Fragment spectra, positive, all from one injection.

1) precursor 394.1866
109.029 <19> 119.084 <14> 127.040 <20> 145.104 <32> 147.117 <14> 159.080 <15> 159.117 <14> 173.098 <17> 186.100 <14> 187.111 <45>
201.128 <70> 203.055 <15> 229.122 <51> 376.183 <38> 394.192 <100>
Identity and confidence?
Ion formula C20H28NO7+; adduct and structure open. Elutes at 4.1 min.

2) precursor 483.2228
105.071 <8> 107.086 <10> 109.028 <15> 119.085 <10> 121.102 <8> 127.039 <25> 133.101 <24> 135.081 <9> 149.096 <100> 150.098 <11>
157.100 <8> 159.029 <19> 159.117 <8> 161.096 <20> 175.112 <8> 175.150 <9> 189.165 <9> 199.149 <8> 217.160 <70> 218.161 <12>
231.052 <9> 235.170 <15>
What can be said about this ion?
Ion formula C24H35O10+; adduct and structure open. Elutes at 4.2 min.

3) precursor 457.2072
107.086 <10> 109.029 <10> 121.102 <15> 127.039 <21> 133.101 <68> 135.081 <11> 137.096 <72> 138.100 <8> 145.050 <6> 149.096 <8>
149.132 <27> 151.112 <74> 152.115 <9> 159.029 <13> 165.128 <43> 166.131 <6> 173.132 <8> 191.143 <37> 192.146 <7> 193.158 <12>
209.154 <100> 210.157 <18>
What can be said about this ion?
Ion formula C22H33O10+; adduct and structure open. Elutes at 4.2 min.

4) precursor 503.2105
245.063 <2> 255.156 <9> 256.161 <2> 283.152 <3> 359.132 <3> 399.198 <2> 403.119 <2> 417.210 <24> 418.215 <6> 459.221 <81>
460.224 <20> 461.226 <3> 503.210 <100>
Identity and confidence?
C21H36NaO12+; most likely C21H36O12 as [M+Na]+. No structure assigned. Elutes at 4.3 min.

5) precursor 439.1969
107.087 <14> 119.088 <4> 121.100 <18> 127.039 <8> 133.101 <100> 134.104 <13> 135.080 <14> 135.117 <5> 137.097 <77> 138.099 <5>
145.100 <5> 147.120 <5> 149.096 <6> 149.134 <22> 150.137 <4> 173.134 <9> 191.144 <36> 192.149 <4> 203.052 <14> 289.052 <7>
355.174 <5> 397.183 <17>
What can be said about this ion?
Ion formula C22H31O9+; adduct and structure open. This ion alone may not settle the call. Elutes at 4.3 min.

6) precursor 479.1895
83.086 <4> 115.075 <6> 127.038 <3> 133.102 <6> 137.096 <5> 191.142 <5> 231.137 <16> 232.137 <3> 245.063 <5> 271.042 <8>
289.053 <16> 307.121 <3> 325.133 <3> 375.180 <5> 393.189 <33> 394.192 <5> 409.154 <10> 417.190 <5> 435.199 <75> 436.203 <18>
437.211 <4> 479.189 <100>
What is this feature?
Fragments: 435.199 C21H32NaO8+, 393.189 C19H30NaO7+, 289.053 C9H14NaO9+. C22H32NaO10+; most likely C22H32O10 as [M+Na]+. No structure assigned. Elutes at 4.3 min.
Possible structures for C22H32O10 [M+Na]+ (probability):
  CC1=CC(=O)CC(C)(C)C1C=CC(C)OC1OC(COC(=O)CC(=O)O)C(O)C(O)C1O (in silico) 0.19
  something else 0.81

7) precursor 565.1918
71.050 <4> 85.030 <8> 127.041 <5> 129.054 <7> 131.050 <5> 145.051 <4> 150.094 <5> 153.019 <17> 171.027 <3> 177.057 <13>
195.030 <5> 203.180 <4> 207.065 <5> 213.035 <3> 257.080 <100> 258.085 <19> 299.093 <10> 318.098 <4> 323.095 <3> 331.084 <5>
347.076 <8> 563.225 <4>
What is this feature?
No confident match or formula. Elutes at 4.5 min.

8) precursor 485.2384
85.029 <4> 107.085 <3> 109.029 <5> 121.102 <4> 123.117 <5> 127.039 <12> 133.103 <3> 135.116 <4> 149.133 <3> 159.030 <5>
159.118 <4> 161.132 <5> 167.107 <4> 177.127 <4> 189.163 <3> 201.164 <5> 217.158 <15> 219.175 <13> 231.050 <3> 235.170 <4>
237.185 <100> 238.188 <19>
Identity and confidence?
Fragments: 237.185 C15H25O2+, 217.158 C15H21O+. Ion formula C24H37O10+; adduct and structure open. Elutes at 4.6 min.

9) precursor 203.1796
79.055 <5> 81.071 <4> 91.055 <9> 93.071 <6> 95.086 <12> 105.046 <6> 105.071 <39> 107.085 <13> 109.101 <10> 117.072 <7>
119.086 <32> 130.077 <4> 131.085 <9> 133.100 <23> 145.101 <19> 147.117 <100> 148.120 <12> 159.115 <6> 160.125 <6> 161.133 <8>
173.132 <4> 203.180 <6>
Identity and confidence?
Ion formula C15H23+; adduct and structure open. Elutes at 4.6 min.

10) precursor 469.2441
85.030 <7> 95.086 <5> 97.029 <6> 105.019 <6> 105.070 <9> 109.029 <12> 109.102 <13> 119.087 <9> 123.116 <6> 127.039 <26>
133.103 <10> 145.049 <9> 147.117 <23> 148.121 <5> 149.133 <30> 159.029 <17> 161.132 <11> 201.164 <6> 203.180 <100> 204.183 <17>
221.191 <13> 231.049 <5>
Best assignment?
Peaks explained: 203.180 C15H23+, 159.029 C6H7O5+, 149.133 C11H17+, 147.117 C11H15+, 127.039 C6H7O3+, 109.102 C8H13+. Ion formula C24H37O9+; adduct and structure open. Elutes at 4.6 min.

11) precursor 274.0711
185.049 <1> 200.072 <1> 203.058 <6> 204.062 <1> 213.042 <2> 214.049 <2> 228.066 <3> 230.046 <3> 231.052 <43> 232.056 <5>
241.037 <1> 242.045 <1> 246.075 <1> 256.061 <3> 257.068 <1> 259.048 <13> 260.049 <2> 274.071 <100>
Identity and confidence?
C14H12NO5+; most likely C14H11NO5 as [M+H]+. No structure assigned. Elutes at 4.6 min.

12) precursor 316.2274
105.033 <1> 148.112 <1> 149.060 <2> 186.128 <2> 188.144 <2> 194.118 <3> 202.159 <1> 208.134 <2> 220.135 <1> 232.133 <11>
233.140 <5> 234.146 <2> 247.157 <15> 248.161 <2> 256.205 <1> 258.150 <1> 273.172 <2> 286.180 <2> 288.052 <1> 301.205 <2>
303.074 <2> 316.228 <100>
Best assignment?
Main product ions: 232.133 C14H18NO2+, 194.118 C11H16NO2+. Ion formula C20H30NO2+; adduct and structure open. Elutes at 4.7 min.

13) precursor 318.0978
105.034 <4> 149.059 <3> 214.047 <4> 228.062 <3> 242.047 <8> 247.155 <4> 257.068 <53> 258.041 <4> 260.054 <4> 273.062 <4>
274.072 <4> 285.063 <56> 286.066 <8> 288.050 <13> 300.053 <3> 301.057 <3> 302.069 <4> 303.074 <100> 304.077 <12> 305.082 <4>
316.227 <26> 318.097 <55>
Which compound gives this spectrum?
Main product ions: 288.050 C14H10NO6+, 274.072 C14H12NO5+. C16H16NO6+; most likely C16H15NO6 as [M+H]+. No structure assigned. Class: Quinolines and derivatives. Elutes at 4.8 min.

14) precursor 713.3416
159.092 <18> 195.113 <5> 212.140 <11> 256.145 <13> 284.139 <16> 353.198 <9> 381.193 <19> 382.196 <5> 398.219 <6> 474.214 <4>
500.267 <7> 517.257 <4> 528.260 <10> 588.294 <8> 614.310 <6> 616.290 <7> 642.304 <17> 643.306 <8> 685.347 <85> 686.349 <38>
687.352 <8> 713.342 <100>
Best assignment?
C37H45N8O7+; most likely C37H44N8O7 as [M+H]+. No structure assigned. Class: Carboxylic acids and derivatives. Elutes at 4.8 min.
Possible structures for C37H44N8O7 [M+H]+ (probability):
  CC1NC(=O)CNC(=O)CNC(=O)C(Cc2ccccc2)NC(=O)C(Cc2c[nH]c3ccccc23)NC(=O)C2CCCN2C(=O)C2CCCN2C1=O (in silico) 0.21
  something else 0.79

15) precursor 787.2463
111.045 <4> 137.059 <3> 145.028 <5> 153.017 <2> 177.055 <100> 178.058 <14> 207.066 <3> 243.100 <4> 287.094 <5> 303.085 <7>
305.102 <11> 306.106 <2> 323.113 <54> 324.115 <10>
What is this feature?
Ion formula C38H43O18+; adduct and structure open. Elutes at 4.9 min.

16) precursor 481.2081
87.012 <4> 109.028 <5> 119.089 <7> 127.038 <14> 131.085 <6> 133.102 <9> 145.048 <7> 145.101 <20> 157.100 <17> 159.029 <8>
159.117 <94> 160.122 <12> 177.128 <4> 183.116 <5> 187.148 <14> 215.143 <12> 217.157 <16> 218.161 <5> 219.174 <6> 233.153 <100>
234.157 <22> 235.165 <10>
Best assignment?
Ion formula C24H33O10+; adduct and structure open. Elutes at 5.0 min.

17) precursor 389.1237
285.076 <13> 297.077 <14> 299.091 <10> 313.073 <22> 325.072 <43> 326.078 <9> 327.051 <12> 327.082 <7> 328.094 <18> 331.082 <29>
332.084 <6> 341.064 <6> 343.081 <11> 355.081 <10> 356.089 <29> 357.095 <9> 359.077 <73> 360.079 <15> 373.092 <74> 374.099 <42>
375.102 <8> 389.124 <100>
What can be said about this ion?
Fragment formulas: 373.092 C19H17O8+, 359.077 C18H15O8+, 325.072 C18H13O6+. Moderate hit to Artemetin, COc1ccc(-c2oc3cc(OC)c(OC)c(O)c3c(=O)c2OC)cc1OC; C20H20O8 as [M+H]+. The formula is firmer than the structure. Elutes at 5.1 min.

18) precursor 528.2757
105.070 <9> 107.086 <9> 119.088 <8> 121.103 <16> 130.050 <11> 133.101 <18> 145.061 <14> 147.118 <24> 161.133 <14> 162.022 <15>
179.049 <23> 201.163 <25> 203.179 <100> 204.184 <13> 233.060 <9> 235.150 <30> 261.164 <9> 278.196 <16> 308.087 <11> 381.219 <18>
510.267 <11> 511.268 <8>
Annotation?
Main product ions: 381.219 C23H29N2O3+, 203.179 C15H23+, 147.118 C11H15+, 133.101 C10H13+. C25H42N3O7S+; most likely C25H41N3O7S as [M+H]+. No structure assigned. Elutes at 5.1 min.

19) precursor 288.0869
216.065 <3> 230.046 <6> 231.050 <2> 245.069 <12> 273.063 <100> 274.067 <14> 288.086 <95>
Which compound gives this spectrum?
C15H14NO5+; most likely C15H13NO5 as [M+H]+. No structure assigned. Elutes at 5.2 min.

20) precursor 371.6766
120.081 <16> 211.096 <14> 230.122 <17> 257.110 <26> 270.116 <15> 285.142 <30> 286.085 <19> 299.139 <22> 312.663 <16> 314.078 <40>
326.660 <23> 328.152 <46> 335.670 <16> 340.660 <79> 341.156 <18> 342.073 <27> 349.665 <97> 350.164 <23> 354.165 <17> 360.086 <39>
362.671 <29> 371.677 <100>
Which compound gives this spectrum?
No annotation. Elutes at 5.2 min.

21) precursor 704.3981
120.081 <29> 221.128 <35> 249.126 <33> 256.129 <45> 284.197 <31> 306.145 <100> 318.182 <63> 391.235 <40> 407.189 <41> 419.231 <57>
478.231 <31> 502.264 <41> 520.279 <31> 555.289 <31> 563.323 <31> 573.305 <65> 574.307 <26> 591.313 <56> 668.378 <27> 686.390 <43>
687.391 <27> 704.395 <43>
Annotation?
C34H54N7O9+; most likely C34H53N7O9 as [M+H]+. No structure assigned. Class: Carboxylic acids and derivatives. Elutes at 5.2 min.

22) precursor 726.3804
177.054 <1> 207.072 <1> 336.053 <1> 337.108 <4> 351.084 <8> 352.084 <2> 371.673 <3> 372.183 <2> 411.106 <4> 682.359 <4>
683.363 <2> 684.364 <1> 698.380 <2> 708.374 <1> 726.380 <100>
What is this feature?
C34H53N7NaO9+; most likely C34H53N7O9 as [M+Na]+. No structure assigned. Class: Carboxylic acids and derivatives. This ion alone may not settle the call. Elutes at 5.2 min.

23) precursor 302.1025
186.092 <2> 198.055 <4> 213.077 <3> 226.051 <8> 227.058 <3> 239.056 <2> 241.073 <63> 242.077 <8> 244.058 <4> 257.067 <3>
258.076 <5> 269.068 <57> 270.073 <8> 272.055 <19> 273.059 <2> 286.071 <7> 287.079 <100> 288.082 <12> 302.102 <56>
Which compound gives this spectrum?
Level 3: related to the [M+H]+ ion of 2-hydroxy-1,3-dimethoxy-10-methylacridin-9-one, COc1cc2c(c(OC)c1O)c(=O)c1ccccc1n2C, with +O (+15.9949 Da). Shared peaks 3, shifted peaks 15. Likely C16H15NO5, observed as [M+H]+. Probably an extra oxygen (hydroxylated or oxidized form); the site is not known. The link is tentative. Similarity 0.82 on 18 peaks. Elutes at 5.2 min.

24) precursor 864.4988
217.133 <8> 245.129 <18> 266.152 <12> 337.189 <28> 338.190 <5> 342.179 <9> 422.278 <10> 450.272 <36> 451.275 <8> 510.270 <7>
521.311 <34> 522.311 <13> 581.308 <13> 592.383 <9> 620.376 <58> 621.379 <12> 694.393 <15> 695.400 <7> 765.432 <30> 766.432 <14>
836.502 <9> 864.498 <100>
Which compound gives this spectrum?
Not annotated. Elutes at 5.4 min.

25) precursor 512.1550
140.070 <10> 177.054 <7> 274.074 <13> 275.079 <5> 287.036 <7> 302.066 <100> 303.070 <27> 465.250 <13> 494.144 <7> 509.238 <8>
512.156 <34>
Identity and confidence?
Not annotated. Elutes at 5.5 min.

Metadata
Source given for the study: food metagenome
MS platform: maXis
Preparation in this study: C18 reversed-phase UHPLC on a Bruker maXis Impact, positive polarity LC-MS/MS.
Method: maXis Impact C18 RP-UHPLC positive mode
Material: shishito pepper
Setting: food
Dataset: GFOP CMI workshop test data
Accession: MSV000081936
